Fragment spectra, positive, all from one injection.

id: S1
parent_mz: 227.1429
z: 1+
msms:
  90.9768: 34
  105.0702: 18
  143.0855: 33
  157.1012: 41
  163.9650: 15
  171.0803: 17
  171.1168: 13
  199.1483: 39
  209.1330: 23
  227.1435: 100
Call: Ion formula C16H19O+; adduct and structure open. tR 300 s.
Peaks:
105.0702 C8H9+
143.0855 C11H11+ loss of C5H8O
157.1012 C12H13+ loss of C4H6O
171.0803 C12H11O+ loss of C4H8
171.1168 C13H15+ loss of C3H4O
199.1483 C15H19+ loss of CO
209.1330 C16H17+ loss of H2O
227.1435 C16H19O+ precursor

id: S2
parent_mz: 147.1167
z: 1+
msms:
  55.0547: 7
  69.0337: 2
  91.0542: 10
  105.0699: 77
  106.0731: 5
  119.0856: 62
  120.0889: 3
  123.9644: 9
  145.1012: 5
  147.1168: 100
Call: Ion formula C11H15+; adduct and structure open. tR 285 s.
Peaks:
55.0547 C4H7+ loss of C7H8
91.0542 C7H7+ loss of C4H8
105.0699 C8H9+ loss of C3H6
119.0856 C9H11+ loss of C2H4
147.1168 C11H15+ precursor

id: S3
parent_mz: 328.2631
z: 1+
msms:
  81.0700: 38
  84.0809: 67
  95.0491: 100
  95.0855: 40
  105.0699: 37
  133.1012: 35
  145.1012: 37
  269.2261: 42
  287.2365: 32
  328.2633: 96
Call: Ion formula C22H34NO+; adduct and structure open. tR 295 s.
Peaks:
81.0700 C6H9+
84.0809 C5H10N+
95.0491 C6H7O+
95.0855 C7H11+
105.0699 C8H9+
133.1012 C10H13+
145.1012 C11H13+
269.2261 C20H29+ loss of C2H5NO
287.2365 C20H31O+ loss of C2H3N
328.2633 C22H34NO+ precursor

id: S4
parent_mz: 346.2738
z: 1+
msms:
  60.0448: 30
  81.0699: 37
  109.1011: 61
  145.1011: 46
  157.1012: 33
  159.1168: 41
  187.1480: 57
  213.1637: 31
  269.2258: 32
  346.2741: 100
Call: Ion C22H36NO2+, likely [M+H]+ of C22H35NO2; structure open. tR 281 s.
Peaks:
60.0448 C2H6NO+
81.0699 C6H9+
109.1011 C8H13+
145.1011 C11H13+
157.1012 C12H13+
159.1168 C12H15+
187.1480 C14H19+
213.1637 C16H21+
269.2258 C20H29+ loss of C2H7NO2
346.2741 C22H36NO2+ precursor
Possible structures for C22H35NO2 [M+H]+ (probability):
0.19 Himbacine, CC1OC(=O)C2CC3CCCCC3C(C=CC3CCCC(C)N3C)C12
0.06 C=C(C1C2CCCCC2CC2C(=O)OC(C)C21)C1CCCC(C)N1C
0.75 other

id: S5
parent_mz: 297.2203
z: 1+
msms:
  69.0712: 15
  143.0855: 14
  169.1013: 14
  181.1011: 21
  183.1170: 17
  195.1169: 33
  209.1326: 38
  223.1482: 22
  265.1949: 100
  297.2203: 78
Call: Ion formula C21H29O+; adduct and structure open. tR 306 s.
Peaks:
143.0855 C11H11+
169.1013 C13H13+
181.1011 C14H13+
183.1170 C14H15+
195.1169 C15H15+
209.1326 C16H17+ loss of C5H12O
223.1482 C17H19+ loss of C4H10O
265.1949 C20H25+ loss of CH4O
297.2203 C21H29O+ precursor

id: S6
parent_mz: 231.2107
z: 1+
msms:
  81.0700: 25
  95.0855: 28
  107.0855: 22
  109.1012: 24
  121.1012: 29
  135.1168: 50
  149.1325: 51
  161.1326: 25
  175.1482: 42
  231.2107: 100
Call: Ion formula C17H27+; adduct and structure open. tR 310 s.
Peaks:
81.0700 C6H9+
95.0855 C7H11+
107.0855 C8H11+
109.1012 C8H13+
121.1012 C9H13+
135.1168 C10H15+ loss of C7H12
149.1325 C11H17+ loss of C6H10
161.1326 C12H17+ loss of C5H10
175.1482 C13H19+ loss of C4H8
231.2107 C17H27+ precursor

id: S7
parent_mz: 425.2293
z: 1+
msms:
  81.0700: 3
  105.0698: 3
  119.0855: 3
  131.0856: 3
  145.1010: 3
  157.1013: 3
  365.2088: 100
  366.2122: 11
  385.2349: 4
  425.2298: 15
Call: Ion C24H34NaO5+, likely [M+Na]+ of C24H34O5; structure open. tR 284 s.
Peaks:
365.2088 C22H30NaO3+ loss of C2H4O2
425.2298 C24H34NaO5+ precursor

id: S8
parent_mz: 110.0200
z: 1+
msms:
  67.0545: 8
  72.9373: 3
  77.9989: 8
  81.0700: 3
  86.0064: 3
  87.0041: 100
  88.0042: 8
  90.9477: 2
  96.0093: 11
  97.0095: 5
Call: Unknown. tR 282 s.

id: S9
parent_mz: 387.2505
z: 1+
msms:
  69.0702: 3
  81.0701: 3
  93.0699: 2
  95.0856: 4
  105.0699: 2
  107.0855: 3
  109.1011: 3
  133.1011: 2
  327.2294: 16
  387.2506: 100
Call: Ion C22H36NaO4+, likely [M+Na]+ of C22H36O4; structure open. tR 287 s.
Peaks:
69.0702 C5H9+
81.0701 C6H9+
93.0699 C7H9+
95.0856 C7H11+
105.0699 C8H9+
107.0855 C8H11+
109.1011 C8H13+
133.1011 C10H13+
327.2294 C20H32NaO2+ loss of C2H4O2
387.2506 C22H36NaO4+ precursor

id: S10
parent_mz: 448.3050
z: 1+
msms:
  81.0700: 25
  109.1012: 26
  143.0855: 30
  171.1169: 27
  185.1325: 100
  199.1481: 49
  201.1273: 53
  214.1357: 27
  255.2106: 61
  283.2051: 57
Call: Ion C26H42NO5+, likely [M+NH4]+ of C26H38O5; structure open. Class: Prenol lipids. tR 283 s.
Peaks:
81.0700 C6H9+
109.1012 C8H13+
143.0855 C11H11+
171.1169 C13H15+
185.1325 C14H17+
199.1481 C15H19+
201.1273 C14H17O+
214.1357 C15H18O+•
255.2106 C19H27+
283.2051 C20H27O+

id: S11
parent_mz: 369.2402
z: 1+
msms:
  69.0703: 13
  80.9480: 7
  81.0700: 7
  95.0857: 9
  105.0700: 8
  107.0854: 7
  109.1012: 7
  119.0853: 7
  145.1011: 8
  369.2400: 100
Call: Ion C22H34NaO3+, likely [M+Na]+ of C22H34O3; structure open. This ion alone may not settle the call. tR 319 s.
Peaks:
69.0703 C5H9+
81.0700 C6H9+
95.0857 C7H11+
105.0700 C8H9+
107.0854 C8H11+
109.1012 C8H13+
119.0853 C9H11+
145.1011 C11H13+
369.2400 C22H34NaO3+ precursor

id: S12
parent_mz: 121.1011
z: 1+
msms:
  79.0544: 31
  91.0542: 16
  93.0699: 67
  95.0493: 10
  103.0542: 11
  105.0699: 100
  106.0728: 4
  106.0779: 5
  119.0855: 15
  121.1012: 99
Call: Ion formula C9H13+; adduct and structure open. tR 274 s.
Peaks:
79.0544 C6H7+ loss of C3H6
91.0542 C7H7+ loss of C2H6
93.0699 C7H9+ loss of C2H4
105.0699 C8H9+ loss of CH4
121.1012 C9H13+ precursor

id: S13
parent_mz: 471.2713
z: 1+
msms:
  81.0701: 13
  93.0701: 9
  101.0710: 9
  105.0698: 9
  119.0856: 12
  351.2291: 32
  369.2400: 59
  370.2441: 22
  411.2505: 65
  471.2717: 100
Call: Ion C26H40NaO6+, likely [M+Na]+ of C26H40O6; structure open. tR 299 s.
Peaks:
81.0701 C6H9+
93.0701 C7H9+
105.0698 C8H9+
119.0856 C9H11+
351.2291 C22H32NaO2+
369.2400 C22H34NaO3+
411.2505 C24H36NaO4+ loss of C2H4O2
471.2717 C26H40NaO6+ precursor

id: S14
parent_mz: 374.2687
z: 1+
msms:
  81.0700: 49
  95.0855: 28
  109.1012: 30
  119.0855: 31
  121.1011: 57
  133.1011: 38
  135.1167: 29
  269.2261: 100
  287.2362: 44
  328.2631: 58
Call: Ion C23H36NO3+, likely [M+H]+ of C23H35NO3; structure open. tR 281 s.
Peaks:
81.0700 C6H9+
95.0855 C7H11+
109.1012 C8H13+
119.0855 C9H11+
121.1011 C9H13+
133.1011 C10H13+
135.1167 C10H15+
269.2261 C20H29+
287.2362 C20H31O+ loss of C3H5NO2
328.2631 C22H34NO+ loss of CH2O2

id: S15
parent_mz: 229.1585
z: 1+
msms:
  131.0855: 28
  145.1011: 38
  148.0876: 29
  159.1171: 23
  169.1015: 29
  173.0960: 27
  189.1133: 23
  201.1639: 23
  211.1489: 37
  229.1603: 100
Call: Ion formula C16H21O+; adduct and structure open. tR 337 s.
Peaks:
131.0855 C10H11+ loss of C6H10O
145.1011 C11H13+ loss of C5H8O
148.0876 C10H12O+•
159.1171 C12H15+ loss of C4H6O
169.1015 C13H13+ loss of C3H8O
173.0960 C12H13O+ loss of C4H8
201.1639 C15H21+ loss of CO
211.1489 C16H19+ loss of H2O
229.1603 C16H21O+ precursor

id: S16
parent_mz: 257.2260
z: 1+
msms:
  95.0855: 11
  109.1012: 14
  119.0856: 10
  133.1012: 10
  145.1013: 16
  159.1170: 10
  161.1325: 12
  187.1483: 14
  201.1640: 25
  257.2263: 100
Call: Ion formula C19H29+; adduct and structure open. tR 274 s.
Peaks:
95.0855 C7H11+
109.1012 C8H13+
119.0856 C9H11+
133.1012 C10H13+
145.1013 C11H13+
159.1170 C12H15+ loss of C7H14
161.1325 C12H17+ loss of C7H12
187.1483 C14H19+ loss of C5H10
201.1640 C15H21+ loss of C4H8
257.2263 C19H29+ precursor

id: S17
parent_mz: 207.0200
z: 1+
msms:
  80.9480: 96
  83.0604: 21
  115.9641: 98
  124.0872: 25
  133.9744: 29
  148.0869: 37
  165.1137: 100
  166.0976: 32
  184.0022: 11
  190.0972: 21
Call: Unassigned. tR 328 s.

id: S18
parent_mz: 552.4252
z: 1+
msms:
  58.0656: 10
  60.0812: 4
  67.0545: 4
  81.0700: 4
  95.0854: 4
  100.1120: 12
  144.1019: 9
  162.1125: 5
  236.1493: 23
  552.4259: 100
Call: Lipid: LDGTS 22:3 (C32H57NO6, [M+H]+). tR 289 s.
Peaks:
58.0656 C3H8N+
67.0545 C5H7+
81.0700 C6H9+
95.0854 C7H11+
100.1120 C6H14N+
144.1019 C7H14NO2+
162.1125 C7H16NO3+
236.1493 C10H22NO5+
552.4259 C32H58NO6+ precursor

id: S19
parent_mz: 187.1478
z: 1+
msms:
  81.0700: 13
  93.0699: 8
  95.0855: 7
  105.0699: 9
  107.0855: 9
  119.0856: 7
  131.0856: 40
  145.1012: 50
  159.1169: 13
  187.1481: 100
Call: Ion formula C14H19+; adduct and structure open. tR 286 s.
Peaks:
81.0700 C6H9+
93.0699 C7H9+ loss of C7H10
95.0855 C7H11+ loss of C7H8
105.0699 C8H9+ loss of C6H10
107.0855 C8H11+ loss of C6H8
119.0856 C9H11+ loss of C5H8
131.0856 C10H11+ loss of C4H8
145.1012 C11H13+ loss of C3H6
159.1169 C12H15+ loss of C2H4
187.1481 C14H19+ precursor

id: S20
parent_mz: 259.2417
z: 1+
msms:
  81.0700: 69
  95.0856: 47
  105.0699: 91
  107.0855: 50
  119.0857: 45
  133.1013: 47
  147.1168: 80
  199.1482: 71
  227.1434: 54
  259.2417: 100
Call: Ion formula C19H31+; adduct and structure open. tR 299 s.
Peaks:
81.0700 C6H9+
95.0856 C7H11+
105.0699 C8H9+
107.0855 C8H11+
119.0857 C9H11+
133.1013 C10H13+
147.1168 C11H15+
259.2417 C19H31+ precursor

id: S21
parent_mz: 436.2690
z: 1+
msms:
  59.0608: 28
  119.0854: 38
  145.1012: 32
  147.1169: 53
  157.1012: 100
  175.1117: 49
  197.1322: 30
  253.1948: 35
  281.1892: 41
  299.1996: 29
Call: Ion C24H38NO6+, likely [M+NH4]+ of C24H34O6; structure open. tR 274 s.
Peaks:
119.0854 C9H11+
145.1012 C11H13+
147.1169 C11H15+
157.1012 C12H13+
175.1117 C12H15O+
197.1322 C15H17+
253.1948 C19H25+
299.1996 C20H27O2+

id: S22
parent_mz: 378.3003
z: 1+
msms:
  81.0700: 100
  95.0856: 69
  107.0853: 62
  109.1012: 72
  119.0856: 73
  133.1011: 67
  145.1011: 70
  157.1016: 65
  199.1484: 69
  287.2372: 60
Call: Ion formula C23H40NO3+; adduct and structure open. tR 301 s.
Peaks:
81.0700 C6H9+
95.0856 C7H11+
107.0853 C8H11+
109.1012 C8H13+
119.0856 C9H11+
133.1011 C10H13+
145.1011 C11H13+
157.1016 C12H13+
199.1484 C15H19+
287.2372 C20H31O+ loss of C3H9NO2

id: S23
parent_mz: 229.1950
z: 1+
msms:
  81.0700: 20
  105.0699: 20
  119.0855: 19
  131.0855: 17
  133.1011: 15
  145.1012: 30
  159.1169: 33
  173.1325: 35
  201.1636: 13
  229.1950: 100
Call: Ion formula C17H25+; adduct and structure open. tR 286 s.
Peaks:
81.0700 C6H9+
105.0699 C8H9+
119.0855 C9H11+
131.0855 C10H11+ loss of C7H14
133.1011 C10H13+ loss of C7H12
145.1012 C11H13+ loss of C6H12
159.1169 C12H15+ loss of C5H10
173.1325 C13H17+ loss of C4H8
201.1636 C15H21+ loss of C2H4
229.1950 C17H25+ precursor

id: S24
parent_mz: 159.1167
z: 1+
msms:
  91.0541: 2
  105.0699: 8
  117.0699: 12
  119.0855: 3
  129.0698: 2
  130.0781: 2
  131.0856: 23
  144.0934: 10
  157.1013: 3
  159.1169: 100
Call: Ion formula C12H15+; adduct and structure open. tR 283 s.
Peaks:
91.0541 C7H7+ loss of C5H8
105.0699 C8H9+ loss of C4H6
117.0699 C9H9+ loss of C3H6
119.0855 C9H11+ loss of C3H4
129.0698 C10H9+ loss of C2H6
131.0856 C10H11+ loss of C2H4
144.0934 C11H12+•
159.1169 C12H15+ precursor

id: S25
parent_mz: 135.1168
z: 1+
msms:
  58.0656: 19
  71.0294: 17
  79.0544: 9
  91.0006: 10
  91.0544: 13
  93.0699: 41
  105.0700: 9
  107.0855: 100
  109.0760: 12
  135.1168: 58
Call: Ion formula C10H15+; adduct and structure open. tR 335 s.
Peaks:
79.0544 C6H7+ loss of C4H8
91.0544 C7H7+ loss of C3H8
93.0699 C7H9+ loss of C3H6
105.0700 C8H9+ loss of C2H6
107.0855 C8H11+ loss of C2H4
135.1168 C10H15+ precursor
Possible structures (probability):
0.07 Carveol, C=C(C)C1CC=C(C)C(O)C1 as [M+H-H2O]+
0.05 Mentha-1,4,8-triene, C=C(C)C1=CCC(C)=CC1 as [M+H]+
0.03 C=C(C)C1C=CC(C)=CC1 as [M+H]+
0.85 other

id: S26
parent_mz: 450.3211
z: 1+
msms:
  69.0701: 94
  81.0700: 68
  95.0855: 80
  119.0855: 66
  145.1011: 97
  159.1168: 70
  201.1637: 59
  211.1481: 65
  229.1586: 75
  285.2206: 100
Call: Ion C26H44NO5+, likely [M+NH4]+ of C26H40O5; structure open. tR 287 s.
Peaks:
69.0701 C5H9+
81.0700 C6H9+
95.0855 C7H11+
119.0855 C9H11+
145.1011 C11H13+
159.1168 C12H15+
201.1637 C15H21+
211.1481 C16H19+
229.1586 C16H21O+
285.2206 C20H29O+

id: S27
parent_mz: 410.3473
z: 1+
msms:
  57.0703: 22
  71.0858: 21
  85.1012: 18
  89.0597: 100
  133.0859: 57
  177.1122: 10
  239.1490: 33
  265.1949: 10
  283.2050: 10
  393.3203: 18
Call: Ion C21H48NO6+, likely [M+NH4]+ of C21H44O6; structure open. tR 281 s.
Peaks:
57.0703 C4H9+
71.0858 C5H11+
85.1012 C6H13+
239.1490 C10H23O6+
393.3203 C21H45O6+ loss of NH3
Possible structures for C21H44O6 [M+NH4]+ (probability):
0.22 2-[2-[2-[2-(2-undecoxyethoxy)ethoxy]ethoxy]ethoxy]ethanol, CCCCCCCCCCCOCCOCCOCCOCCOCCO
0.13 CCCCCCCCCC(C)OCCOCCOCCOCCOCCO
0.65 other

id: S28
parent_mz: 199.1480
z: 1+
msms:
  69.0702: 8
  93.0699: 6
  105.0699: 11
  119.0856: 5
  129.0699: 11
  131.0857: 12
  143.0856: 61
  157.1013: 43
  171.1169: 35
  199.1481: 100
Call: Ion formula C15H19+; adduct and structure open. tR 299 s.
Peaks:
69.0702 C5H9+
93.0699 C7H9+
105.0699 C8H9+ loss of C7H10
119.0856 C9H11+ loss of C6H8
129.0699 C10H9+ loss of C5H10
131.0857 C10H11+ loss of C5H8
143.0856 C11H11+ loss of C4H8
157.1013 C12H13+ loss of C3H6
171.1169 C13H15+ loss of C2H4
199.1481 C15H19+ precursor

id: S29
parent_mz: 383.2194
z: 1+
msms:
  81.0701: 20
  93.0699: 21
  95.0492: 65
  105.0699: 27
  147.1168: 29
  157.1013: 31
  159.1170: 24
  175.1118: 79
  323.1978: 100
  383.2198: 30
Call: Ion C22H32NaO4+, likely [M+Na]+ of C22H32O4; structure open. tR 300 s.
Peaks:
81.0701 C6H9+
93.0699 C7H9+
95.0492 C6H7O+
105.0699 C8H9+
147.1168 C11H15+
157.1013 C12H13+
159.1170 C12H15+
175.1118 C12H15O+
323.1978 C20H28NaO2+ loss of C2H4O2
383.2198 C22H32NaO4+ precursor

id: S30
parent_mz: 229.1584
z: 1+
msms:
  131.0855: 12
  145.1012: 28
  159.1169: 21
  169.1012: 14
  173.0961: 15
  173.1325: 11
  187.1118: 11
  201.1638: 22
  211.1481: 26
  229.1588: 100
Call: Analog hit: 8a-methyl-3,5-dimethylidene-dodecahydronaphtho[2,3-b]furan-2-one | C=C1C(=O)OC2CC3(C)CCCC(=C)C3CC12 | [M+H-H2O]+ | delta +14.0157 | +CH2. That gives C16H21O+. Suggests one more CH2 (methylated form or homolog). The scaffold is a hypothesis. Co-elutes with S26, which gives this ion as a fragment: possibly formed in the source. tR 288 s.
Peaks:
131.0855 C10H11+ loss of C6H10O
145.1012 C11H13+ loss of C5H8O
159.1169 C12H15+ loss of C4H6O
169.1012 C13H13+ loss of C3H8O
173.0961 C12H13O+ loss of C4H8
173.1325 C13H17+ loss of C3H4O
187.1118 C13H15O+ loss of C3H6
201.1638 C15H21+ loss of CO
211.1481 C16H19+ loss of H2O
229.1588 C16H21O+ precursor

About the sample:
Source given for the study: environmental samples
Acquired on: Q Exactive
Preparation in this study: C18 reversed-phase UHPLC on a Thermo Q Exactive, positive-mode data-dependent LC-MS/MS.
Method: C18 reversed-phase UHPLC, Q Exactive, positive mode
Project: EMP 500 Metabolomics
Tags: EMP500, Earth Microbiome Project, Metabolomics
